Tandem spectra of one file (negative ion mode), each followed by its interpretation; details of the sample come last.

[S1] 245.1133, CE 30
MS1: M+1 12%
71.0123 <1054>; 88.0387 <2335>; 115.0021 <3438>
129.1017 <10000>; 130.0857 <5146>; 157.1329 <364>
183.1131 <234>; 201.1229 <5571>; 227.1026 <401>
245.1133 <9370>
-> Composition C10H17N2O5-; not identified further. Likely class: Carboxylic acids and derivatives. (p = 1.00). It comes off at 8.0 min.

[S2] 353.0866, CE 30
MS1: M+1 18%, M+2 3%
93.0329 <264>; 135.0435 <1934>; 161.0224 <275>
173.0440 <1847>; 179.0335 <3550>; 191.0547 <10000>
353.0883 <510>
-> Neutral formula C16H18O9 ([M-H]-); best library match Chlorogenic Acid, SMILES O=C(C=Cc1ccc(O)c(O)c1)OC1CC(O)(C(=O)O)CC(O)C1O. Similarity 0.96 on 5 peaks. It comes off at 7.7 min.

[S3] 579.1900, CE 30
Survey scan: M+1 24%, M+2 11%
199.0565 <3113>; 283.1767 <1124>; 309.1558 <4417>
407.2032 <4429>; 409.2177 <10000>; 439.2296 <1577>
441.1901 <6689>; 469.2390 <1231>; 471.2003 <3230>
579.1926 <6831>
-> Unknown. It comes off at 8.1 min.

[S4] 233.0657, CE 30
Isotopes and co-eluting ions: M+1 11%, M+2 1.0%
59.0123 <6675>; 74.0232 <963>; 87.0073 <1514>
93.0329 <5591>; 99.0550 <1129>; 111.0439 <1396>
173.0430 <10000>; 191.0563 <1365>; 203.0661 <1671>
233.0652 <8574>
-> Composition C9H13O7-; not identified further. (p = 1.00). It comes off at 8.1 min.

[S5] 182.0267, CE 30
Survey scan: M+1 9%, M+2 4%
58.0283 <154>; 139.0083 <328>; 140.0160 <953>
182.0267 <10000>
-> Likely formula C8H9NO2S ([M-H]-, ion C8H8NO2S-). (p = 1.00). It comes off at 7.7 min.
Candidates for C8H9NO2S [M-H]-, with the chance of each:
  N-(4-hydroxy-3-sulfanylphenyl)acetamide, CC(=O)Nc1ccc(O)c(S)c1 0.19
  N-(3-hydroxy-4-sulfanylphenyl)acetamide, CC(=O)Nc1ccc(S)c(O)c1 (in silico) 0.03
  other 0.78

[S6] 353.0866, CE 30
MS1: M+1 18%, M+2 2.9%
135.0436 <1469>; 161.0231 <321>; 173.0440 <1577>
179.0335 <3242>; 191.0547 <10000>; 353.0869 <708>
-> Losses: C9H6O3 (a caffeoyl unit) to 191.0547. Characteristic ions: 191.0547 quinate, 179.0335 caffeate. Level 2: Chlorogenic Acid | C16H18O9 | [M-H]- | O=C(C=Cc1ccc(O)c(O)c1)OC1CC(O)(C(=O)O)CC(O)C1O. (Organic oxygen compounds > Organooxygen compounds). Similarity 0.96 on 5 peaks. It comes off at 7.7 min.

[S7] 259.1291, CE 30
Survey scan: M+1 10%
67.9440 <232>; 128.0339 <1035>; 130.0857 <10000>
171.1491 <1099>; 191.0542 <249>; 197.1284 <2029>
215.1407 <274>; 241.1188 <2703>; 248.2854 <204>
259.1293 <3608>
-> Assigned ions: 197.1284 C10H17N2O2-, 171.1491 C9H19N2O-, 130.0857 C6H12NO2-, 128.0339 C5H6NO3-. Likely formula C11H20N2O5 ([M-H]-, ion C11H19N2O5-). (p = 1.00). It comes off at 8.0 min.
Candidates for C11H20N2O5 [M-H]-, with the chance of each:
  Glu-Leu, CC(C)CC(NC(=O)C(N)CCC(=O)O)C(=O)O 0.22
  glutamylisoleucine, CCC(C)C(NC(=O)C(N)CCC(=O)O)C(=O)O 0.11
  other 0.67

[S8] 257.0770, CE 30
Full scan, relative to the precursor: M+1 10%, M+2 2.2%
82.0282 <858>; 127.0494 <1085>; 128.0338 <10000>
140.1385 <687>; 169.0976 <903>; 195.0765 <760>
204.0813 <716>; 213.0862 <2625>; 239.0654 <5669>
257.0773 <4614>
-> Composition C10H13N2O6-; not identified further. Likely class: Carboxylic acids and derivatives. (p = 1.00). It comes off at 8.0 min.

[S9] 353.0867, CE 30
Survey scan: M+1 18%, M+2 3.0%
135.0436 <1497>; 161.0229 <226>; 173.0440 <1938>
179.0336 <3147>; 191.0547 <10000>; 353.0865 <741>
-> Neutral losses: C9H6O3 (a caffeoyl unit) to 191.0547. Characteristic ions: 191.0547 quinate, 179.0336 caffeate. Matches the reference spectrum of Chlorogenic Acid. Formula C16H18O9, ion [M-H]-, structure O=C(C=Cc1ccc(O)c(O)c1)OC1CC(O)(C(=O)O)CC(O)C1O. The isomer Cryptochlorogenic acid (O=C(C=Cc1ccc(O)c(O)c1)OC1C(O)CC(O)(C(=O)O)CC1O) fits about as well. Compound class: Organooxygen compounds. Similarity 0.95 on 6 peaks. It comes off at 7.5 min.

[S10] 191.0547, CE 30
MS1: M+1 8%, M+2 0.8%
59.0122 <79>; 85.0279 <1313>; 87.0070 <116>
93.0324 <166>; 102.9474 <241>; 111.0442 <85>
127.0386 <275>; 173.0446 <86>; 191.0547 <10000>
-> Assigned ions: 127.0386 C6H7O3-, 85.0279 C4H5O2-. Putatively Quinic acid (C7H12O6, [M-H]-): O=C(O)C1(O)CC(O)C(O)C(O)C1. Compound class: Organooxygen compounds. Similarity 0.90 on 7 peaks. It comes off at 8.1 min.

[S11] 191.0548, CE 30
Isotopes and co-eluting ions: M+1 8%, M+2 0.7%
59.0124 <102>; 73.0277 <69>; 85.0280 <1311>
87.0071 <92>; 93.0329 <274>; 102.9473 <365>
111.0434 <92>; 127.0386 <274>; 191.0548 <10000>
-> Assigned ions: 127.0386 C6H7O3-, 93.0329 C6H5O-, 85.0280 C4H5O2-, 59.0124 C2H3O2-. Composition C7H11O6-; not identified further. Possibly formed in the source. (p = 0.92). It comes off at 8.0 min.

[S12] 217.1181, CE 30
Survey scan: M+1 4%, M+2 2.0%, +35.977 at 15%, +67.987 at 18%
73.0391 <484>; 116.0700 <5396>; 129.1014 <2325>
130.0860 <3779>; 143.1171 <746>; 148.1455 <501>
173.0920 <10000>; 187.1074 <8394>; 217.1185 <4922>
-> Likely formula C9H18N2O4 ([M-H]-, ion C9H17N2O4-). Likely class: Carboxylic acids and derivatives. (p = 1.00). It comes off at 7.9 min.
Candidates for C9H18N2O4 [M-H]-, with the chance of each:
  Serylleucine, CC(C)CC(NC(=O)C(N)CO)C(=O)O 0.23
  Ser-Ile, CCC(C)C(NC(=O)C(N)CO)C(=O)O 0.06
  other 0.71

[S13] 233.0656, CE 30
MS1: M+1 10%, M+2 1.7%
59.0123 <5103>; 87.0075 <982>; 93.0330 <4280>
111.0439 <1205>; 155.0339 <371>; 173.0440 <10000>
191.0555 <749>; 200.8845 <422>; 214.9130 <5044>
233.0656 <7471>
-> Composition C9H13O7-; not identified further. Likely class: Organooxygen compounds. (p = 1.00). It comes off at 7.5 min.

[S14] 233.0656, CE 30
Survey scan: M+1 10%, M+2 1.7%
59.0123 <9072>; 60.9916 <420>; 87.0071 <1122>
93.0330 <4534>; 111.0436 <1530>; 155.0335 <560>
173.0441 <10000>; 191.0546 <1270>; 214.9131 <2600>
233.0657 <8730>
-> Fragments: 173.0441 C7H9O5-, 59.0123 C2H3O2-. Composition C9H13O7-; not identified further. Likely class: Organooxygen compounds. (p = 1.00). It comes off at 7.6 min.

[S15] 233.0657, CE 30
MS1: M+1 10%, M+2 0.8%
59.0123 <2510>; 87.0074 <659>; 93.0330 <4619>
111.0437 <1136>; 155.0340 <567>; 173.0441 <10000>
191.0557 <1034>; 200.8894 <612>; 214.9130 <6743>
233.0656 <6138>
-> Composition C9H13O7-; not identified further. (p = 1.00). It comes off at 7.4 min.

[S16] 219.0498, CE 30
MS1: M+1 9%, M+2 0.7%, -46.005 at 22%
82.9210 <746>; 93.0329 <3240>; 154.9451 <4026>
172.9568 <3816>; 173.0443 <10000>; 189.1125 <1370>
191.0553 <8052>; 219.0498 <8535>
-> Composition C8H11O7-; not identified further. (p = 1.00). It comes off at 8.0 min.

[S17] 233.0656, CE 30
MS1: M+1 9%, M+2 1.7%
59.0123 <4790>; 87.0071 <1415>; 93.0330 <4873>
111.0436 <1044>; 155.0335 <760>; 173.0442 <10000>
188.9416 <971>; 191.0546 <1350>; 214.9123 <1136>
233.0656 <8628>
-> Assigned ions: 173.0442 C7H9O5-, 93.0330 C6H5O-. Composition C9H13O7-; not identified further. Likely class: Organooxygen compounds. (p = 1.00). It comes off at 8.2 min.

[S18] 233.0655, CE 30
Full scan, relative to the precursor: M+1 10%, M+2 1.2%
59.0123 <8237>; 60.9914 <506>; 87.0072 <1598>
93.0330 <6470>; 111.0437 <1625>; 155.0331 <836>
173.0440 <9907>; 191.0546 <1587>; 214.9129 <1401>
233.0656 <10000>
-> Composition C9H13O7-; not identified further. Likely class: Organooxygen compounds. (p = 1.00). It comes off at 7.7 min.

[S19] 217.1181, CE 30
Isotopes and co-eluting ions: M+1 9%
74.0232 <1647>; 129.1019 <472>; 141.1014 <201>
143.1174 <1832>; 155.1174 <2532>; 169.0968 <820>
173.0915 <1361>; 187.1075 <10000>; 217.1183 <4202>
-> Likely formula C9H18N2O4 ([M-H]-, ion C9H17N2O4-). (p = 1.00). It comes off at 8.1 min.
Candidates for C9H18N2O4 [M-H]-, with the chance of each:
  Leu-Ser, CC(C)CC(N)C(=O)NC(CO)C(=O)O 0.16
  isoleucylserine, CCC(C)C(N)C(=O)NC(CO)C(=O)O 0.11
  other 0.73

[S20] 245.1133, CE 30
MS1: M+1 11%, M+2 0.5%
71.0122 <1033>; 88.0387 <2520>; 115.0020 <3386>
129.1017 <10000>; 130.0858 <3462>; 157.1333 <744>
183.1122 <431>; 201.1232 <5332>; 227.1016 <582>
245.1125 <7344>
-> Fragment formulas: 201.1232 C9H17N2O3-, 130.0858 C6H12NO2-, 129.1017 C6H13N2O-. Composition C10H17N2O5-; not identified further. Likely class: Carboxylic acids and derivatives. (p = 1.00). It comes off at 8.1 min.

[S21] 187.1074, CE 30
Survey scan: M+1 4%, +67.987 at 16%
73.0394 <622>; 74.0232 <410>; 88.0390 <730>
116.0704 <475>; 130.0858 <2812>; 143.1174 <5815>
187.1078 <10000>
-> Assigned ions: 143.1174 C7H15N2O-, 130.0858 C6H12NO2-, 116.0704 C5H10NO2-, 88.0390 C3H6NO2-, 74.0232 C2H4NO2-, 73.0394 C2H5N2O-. Composition C8H15N2O3-; not identified further. (p = 0.92). It comes off at 7.9 min.

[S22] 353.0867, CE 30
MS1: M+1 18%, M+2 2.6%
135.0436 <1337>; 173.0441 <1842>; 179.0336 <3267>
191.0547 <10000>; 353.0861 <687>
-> Fragments: 191.0547 C7H11O6-, 179.0336 C9H7O4-. [M-H]-, C16H18O9, O=C(C=Cc1ccc(O)c(O)c1)OC1CC(O)(C(=O)O)CC(O)C1O, Chlorogenic Acid [level 2]. Class: Organic oxygen compounds > Organooxygen compounds. It comes off at 8.1 min.

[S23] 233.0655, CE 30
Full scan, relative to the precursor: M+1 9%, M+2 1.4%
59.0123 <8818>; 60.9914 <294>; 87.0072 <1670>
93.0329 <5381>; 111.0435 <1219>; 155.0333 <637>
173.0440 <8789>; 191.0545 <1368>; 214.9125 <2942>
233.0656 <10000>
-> Composition C9H13O7-; not identified further. Likely class: Organooxygen compounds. (p = 1.00). It comes off at 7.8 min.

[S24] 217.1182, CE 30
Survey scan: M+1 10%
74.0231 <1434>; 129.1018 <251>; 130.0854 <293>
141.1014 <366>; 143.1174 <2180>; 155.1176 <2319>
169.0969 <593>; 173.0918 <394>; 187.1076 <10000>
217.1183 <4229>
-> Main product ions: 187.1076 C8H15N2O3-, 155.1176 C8H15N2O-, 143.1174 C7H15N2O-, 74.0231 C2H4NO2-. Likely formula C9H18N2O4 ([M-H]-, ion C9H17N2O4-). Likely class: Carboxylic acids and derivatives. (p = 1.00). It comes off at 8.1 min.
Candidates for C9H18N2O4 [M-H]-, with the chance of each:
  Leu-Ser, CC(C)CC(N)C(=O)NC(CO)C(=O)O 0.16
  isoleucylserine, CCC(C)C(N)C(=O)NC(CO)C(=O)O 0.11
  other 0.73

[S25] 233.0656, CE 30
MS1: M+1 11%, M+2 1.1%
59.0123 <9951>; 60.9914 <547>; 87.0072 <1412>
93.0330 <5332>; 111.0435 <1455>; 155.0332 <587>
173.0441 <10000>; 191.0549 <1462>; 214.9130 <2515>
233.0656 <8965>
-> Fragments: 191.0549 C7H11O6-, 173.0441 C7H9O5-, 111.0435 C6H7O2-, 93.0330 C6H5O-, 87.0072 C3H3O3-, 59.0123 C2H3O2-. Composition C9H13O7-; not identified further. Likely class: Organooxygen compounds. (p = 1.00). It comes off at 7.6 min.

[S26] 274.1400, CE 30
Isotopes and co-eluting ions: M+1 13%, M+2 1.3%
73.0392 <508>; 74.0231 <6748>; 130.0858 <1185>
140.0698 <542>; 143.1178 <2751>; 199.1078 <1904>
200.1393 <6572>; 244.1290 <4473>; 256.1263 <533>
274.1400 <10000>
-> Composition C11H20N3O5-; not identified further. Likely class: Carboxylic acids and derivatives. (p = 1.00). It comes off at 8.1 min.

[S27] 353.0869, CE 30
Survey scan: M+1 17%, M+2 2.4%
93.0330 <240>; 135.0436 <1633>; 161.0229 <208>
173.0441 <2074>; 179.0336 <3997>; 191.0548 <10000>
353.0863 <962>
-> Fragment formulas: 191.0548 C7H11O6-, 179.0336 C9H7O4-, 173.0441 C7H9O5-, 161.0229 C9H5O3-, 135.0436 C8H7O2-. [M-H]- of Chlorogenic Acid (C16H18O9); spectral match. O=C(C=Cc1ccc(O)c(O)c1)OC1CC(O)(C(=O)O)CC(O)C1O Alternative with the same formula: Cryptochlorogenic acid (O=C(C=Cc1ccc(O)c(O)c1)OC1C(O)CC(O)(C(=O)O)CC1O). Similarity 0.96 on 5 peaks. It comes off at 7.4 min.

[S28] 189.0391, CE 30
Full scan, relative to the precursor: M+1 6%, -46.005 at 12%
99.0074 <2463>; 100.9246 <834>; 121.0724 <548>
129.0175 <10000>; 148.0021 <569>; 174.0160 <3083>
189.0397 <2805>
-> Composition C7H9O6-; not identified further. (p = 1.00). It comes off at 7.4 min.

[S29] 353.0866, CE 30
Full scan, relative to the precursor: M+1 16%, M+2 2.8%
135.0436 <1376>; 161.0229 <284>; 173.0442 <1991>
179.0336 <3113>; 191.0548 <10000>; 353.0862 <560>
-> Neutral formula C16H18O9 ([M-H]-); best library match Chlorogenic Acid, SMILES O=C(C=Cc1ccc(O)c(O)c1)OC1CC(O)(C(=O)O)CC(O)C1O. The spectrum does not separate it from Cryptochlorogenic acid (O=C(C=Cc1ccc(O)c(O)c1)OC1C(O)CC(O)(C(=O)O)CC1O). Class: Organooxygen compounds. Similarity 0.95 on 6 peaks. It comes off at 8.1 min.

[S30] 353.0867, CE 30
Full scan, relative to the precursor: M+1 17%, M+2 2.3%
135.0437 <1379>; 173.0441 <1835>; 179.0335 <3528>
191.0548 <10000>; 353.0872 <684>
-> Losses: C9H6O3 (a caffeoyl unit) to 191.0548. Characteristic ions: 191.0548 quinate, 179.0335 caffeate. Chlorogenic Acid, C16H18O9, [M-H]-, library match (level 2). SMILES O=C(C=Cc1ccc(O)c(O)c1)OC1CC(O)(C(=O)O)CC(O)C1O. Class: Organooxygen compounds. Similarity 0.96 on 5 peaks. It comes off at 7.8 min.

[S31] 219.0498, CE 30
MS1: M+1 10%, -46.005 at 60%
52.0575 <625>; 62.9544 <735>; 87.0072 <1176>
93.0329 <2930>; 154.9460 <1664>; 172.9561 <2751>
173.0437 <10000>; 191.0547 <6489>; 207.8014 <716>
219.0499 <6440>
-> Composition C8H11O7-; not identified further. (p = 1.00). It comes off at 8.1 min.

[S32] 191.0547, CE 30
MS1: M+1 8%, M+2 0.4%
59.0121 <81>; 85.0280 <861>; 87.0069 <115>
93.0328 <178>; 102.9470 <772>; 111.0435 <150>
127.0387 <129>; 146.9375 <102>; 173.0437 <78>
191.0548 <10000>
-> Composition C7H11O6-; not identified further. Likely class: Organooxygen compounds. Possibly formed in the source. (p = 1.00). It comes off at 7.6 min.

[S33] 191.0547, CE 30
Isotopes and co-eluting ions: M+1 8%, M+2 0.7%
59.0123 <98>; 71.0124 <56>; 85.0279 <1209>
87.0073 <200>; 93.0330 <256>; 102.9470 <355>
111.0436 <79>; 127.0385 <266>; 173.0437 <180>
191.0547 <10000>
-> Main product ions: 127.0385 C6H7O3-, 85.0279 C4H5O2-. Putatively Quinic acid (C7H12O6, [M-H]-): O=C(O)C1(O)CC(O)C(O)C(O)C1. Compound class: Organooxygen compounds. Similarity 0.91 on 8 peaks. May be an in-source fragment of S29. It comes off at 8.1 min.

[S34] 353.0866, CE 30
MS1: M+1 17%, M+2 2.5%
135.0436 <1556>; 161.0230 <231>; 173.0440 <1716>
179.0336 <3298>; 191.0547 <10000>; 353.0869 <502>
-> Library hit: Chlorogenic Acid; C16H18O9; [M-H]-; O=C(C=Cc1ccc(O)c(O)c1)OC1CC(O)(C(=O)O)CC(O)C1O. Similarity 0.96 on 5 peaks. It comes off at 7.6 min.

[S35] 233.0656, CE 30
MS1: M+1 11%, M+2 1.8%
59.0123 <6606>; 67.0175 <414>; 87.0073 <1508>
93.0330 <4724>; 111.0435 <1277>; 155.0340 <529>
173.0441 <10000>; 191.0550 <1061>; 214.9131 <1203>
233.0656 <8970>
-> Composition C9H13O7-; not identified further. Likely class: Organooxygen compounds. (p = 1.00). It comes off at 8.0 min.

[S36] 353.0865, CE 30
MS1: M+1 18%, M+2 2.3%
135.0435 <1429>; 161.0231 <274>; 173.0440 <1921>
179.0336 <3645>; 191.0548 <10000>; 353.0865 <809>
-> Peaks explained: 191.0548 C7H11O6-, 179.0336 C9H7O4-. Putatively Chlorogenic Acid (C16H18O9, [M-H]-): O=C(C=Cc1ccc(O)c(O)c1)OC1CC(O)(C(=O)O)CC(O)C1O The isomer Cryptochlorogenic acid (O=C(C=Cc1ccc(O)c(O)c1)OC1C(O)CC(O)(C(=O)O)CC1O) fits about as well. (Organic oxygen compounds / Organooxygen compounds). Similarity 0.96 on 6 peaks. It comes off at 8.0 min.

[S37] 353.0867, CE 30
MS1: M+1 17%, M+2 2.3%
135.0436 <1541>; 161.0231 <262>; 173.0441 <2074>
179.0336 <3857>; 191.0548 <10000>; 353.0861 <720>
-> The precursor loses C9H6O3 (a caffeoyl unit) to 191.0548. Marker ions: 191.0548 quinate, 179.0336 caffeate. [M-H]- of Chlorogenic Acid (C16H18O9); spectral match. O=C(C=Cc1ccc(O)c(O)c1)OC1CC(O)(C(=O)O)CC(O)C1O. Belongs to Organooxygen compounds. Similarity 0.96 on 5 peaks. It comes off at 7.5 min.

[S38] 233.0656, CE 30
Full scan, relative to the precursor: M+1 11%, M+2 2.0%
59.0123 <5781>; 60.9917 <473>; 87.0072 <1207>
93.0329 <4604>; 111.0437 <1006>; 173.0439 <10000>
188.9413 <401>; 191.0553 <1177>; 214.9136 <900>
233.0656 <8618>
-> Composition C9H13O7-; not identified further. (p = 1.00). It comes off at 8.1 min.

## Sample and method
Organism: Homo sapiens
MS platform: Thermo Q Exactive Plus Orbitrap
Preparation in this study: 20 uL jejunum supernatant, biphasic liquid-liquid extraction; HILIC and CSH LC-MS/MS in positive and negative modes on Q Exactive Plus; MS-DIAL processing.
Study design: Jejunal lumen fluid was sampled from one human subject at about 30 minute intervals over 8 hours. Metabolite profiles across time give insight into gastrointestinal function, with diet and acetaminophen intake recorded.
Sample metadata: method: HILIC, negative mode; time: time point 16; material: jejunum lumen supernatant; factor: Time point 16
Data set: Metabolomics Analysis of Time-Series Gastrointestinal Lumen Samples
